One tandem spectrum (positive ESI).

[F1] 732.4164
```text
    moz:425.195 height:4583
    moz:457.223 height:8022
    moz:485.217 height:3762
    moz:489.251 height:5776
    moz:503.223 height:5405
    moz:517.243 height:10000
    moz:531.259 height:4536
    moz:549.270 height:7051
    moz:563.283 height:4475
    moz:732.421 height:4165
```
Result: Unknown. Observed at 10.6 min.

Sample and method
Source given for the study: environmental samples
Instrument: Q Exactive
Study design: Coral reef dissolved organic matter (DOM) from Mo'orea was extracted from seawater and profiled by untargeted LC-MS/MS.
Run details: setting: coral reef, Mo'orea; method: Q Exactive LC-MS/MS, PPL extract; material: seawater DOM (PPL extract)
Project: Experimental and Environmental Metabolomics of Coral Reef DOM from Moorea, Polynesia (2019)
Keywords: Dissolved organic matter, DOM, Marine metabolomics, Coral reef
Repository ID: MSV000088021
